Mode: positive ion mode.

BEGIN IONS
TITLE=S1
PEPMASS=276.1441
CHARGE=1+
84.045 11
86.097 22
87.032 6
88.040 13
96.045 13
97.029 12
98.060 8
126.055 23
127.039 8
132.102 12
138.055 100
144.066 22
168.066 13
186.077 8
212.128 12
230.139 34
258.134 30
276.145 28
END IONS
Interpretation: Composition C12H22NO6+; not identified further. Likely class: Carboxylic acids and derivatives. RT 134 s.
Annotated peaks: 84.045 = C4H6NO+; 86.097 = C5H12N+; 88.040 = C3H6NO2+; 96.045 = C5H6NO+; 97.029 = C5H5O2+; 98.060 = C5H8NO+; 126.055 = C6H8NO2+; 127.039 = C6H7O3+; 132.102 = C6H14NO2+; 138.055 = C7H8NO2+; 144.066 = C6H10NO3+; 186.077 = C8H12NO4+ (C4H10O2 lost); 212.128 = C11H18NO3+ (CH2O2 + H2O lost); 230.139 = C11H20NO4+ (CH2O2 lost); 258.134 = C12H20NO5+ (H2O lost); 276.145 = C12H22NO6+ (precursor)
Chance of each structure for C12H23NO7 [M+H-H2O]+: CC(C)CC(NC(C=O)C(O)C(O)C(O)CO)C(=O)O: 25%; CC(C)CC(NCC(=O)C(O)C(O)C(O)CO)C(=O)O: 6%; none of these: 69%

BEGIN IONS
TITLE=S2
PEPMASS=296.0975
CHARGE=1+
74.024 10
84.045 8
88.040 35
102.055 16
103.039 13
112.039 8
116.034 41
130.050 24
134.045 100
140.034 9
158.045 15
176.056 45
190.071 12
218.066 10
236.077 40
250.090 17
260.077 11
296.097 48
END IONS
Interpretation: C10H18NO9+; most likely C10H17NO9 as [M+H]+. No structure assigned. RT 125 s.
Annotated peaks: 74.024 = C2H4NO2+; 84.045 = C4H6NO+; 88.040 = C3H6NO2+; 102.055 = C4H8NO2+; 103.039 = C4H7O3+; 112.039 = C5H6NO2+; 116.034 = C4H6NO3+; 130.050 = C5H8NO3+; 134.045 = C4H8NO4+; 140.034 = C6H6NO3+; 158.045 = C6H8NO4+; 176.056 = C6H10NO5+; 190.071 = C7H12NO5+; 218.066 = C8H12NO6+ (C2H6O3 lost); 236.077 = C8H14NO7+ (C2H4O2 lost); 260.077 = C10H14NO7+ (2 H2O lost); 296.097 = C10H18NO9+ (precursor)
Chance of each structure for C10H17NO9 [M+H]+: O=C(O)CC(NC1OC(CO)C(O)C(O)C1O)C(=O)O (in silico): 5%; O=C(O)CC(NC(CO)C(=O)C(O)C(O)CO)C(=O)O (in silico): 5%; O=C(O)CC(NCC1(O)OC(CO)C(O)C1O)C(=O)O: 4%; none of these: 86%

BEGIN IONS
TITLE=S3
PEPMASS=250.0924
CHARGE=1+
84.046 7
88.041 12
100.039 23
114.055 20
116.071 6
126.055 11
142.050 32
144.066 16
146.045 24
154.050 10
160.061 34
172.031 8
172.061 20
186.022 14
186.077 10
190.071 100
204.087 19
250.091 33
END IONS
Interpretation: Composition C9H16NO7+; not identified further. Likely class: Carboxylic acids and derivatives. May be an in-source fragment of S2. RT 122 s.
Annotated peaks: 100.039 = C4H6NO2+; 114.055 = C5H8NO2+; 116.071 = C5H10NO2+; 126.055 = C6H8NO2+; 142.050 = C6H8NO3+; 144.066 = C6H10NO3+; 146.045 = C5H8NO4+; 154.050 = C7H8NO3+ (C2H8O4 lost); 160.061 = C6H10NO4+ (C3H6O3 lost); 172.061 = C7H10NO4+ (C2H6O3 lost); 186.077 = C8H12NO4+ (CH2O2 + H2O lost); 190.071 = C7H12NO5+ (C2H4O2 lost); 204.087 = C8H14NO5+ (CH2O2 lost); 250.091 = C9H16NO7+ (precursor)

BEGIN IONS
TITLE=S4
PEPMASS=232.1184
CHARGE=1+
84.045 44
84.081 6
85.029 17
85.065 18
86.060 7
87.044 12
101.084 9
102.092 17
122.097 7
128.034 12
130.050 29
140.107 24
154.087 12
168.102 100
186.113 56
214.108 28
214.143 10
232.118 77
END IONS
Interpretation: C10H18NO5+; most likely C10H17NO5 as [M+H]+. No structure assigned. Likely class: Carboxylic acids and derivatives. RT 139 s.
Annotated peaks: 84.045 = C4H6NO+; 84.081 = C5H10N+; 85.029 = C4H5O2+; 85.065 = C5H9O+; 86.060 = C4H8NO+; 87.044 = C4H7O2+; 102.092 = C5H12NO+; 122.097 = C8H12N+; 128.034 = C5H6NO3+; 130.050 = C5H8NO3+; 140.107 = C8H14NO+ (C2H4O4 lost); 154.087 = C8H12NO2+ (C2H6O3 lost); 168.102 = C9H14NO2+ (CH2O2 + H2O lost); 186.113 = C9H16NO3+ (CH2O2 lost); 214.108 = C10H16NO4+ (H2O lost); 232.118 = C10H18NO5+ (precursor)

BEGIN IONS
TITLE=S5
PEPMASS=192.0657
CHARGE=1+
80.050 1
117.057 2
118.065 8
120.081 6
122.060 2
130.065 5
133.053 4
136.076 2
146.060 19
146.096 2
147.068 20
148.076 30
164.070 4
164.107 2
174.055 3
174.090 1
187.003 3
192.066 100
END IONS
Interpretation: Composition C10H10NO3+; not identified further. RT 125 s.
Annotated peaks: 80.050 = C5H6N+; 118.065 = C8H8N+ (C2H2O3 lost); 120.081 = C8H10N+ (C2O3 lost); 122.060 = C7H8NO+ (C3H2O2 lost); 130.065 = C9H8N+ (CH2O3 lost); 133.053 = C8H7NO+•; 136.076 = C8H10NO+ (C2O2 lost); 146.060 = C9H8NO+ (CH2O2 lost); 147.068 = C9H9NO+•; 148.076 = C9H10NO+ (CO2 lost); 164.070 = C9H10NO2+ (CO lost); 174.055 = C10H8NO2+ (H2O lost); 192.066 = C10H10NO3+ (precursor)

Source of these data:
Organism: Solanum lycopersicum
Mass spectrometer: Q Exactive
Material: Core
Extract: methanol-water (1:1)
Method: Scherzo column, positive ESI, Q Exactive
Title: Tomato Endophyte Positive Mode
Keywords: Tomato, Endophyte
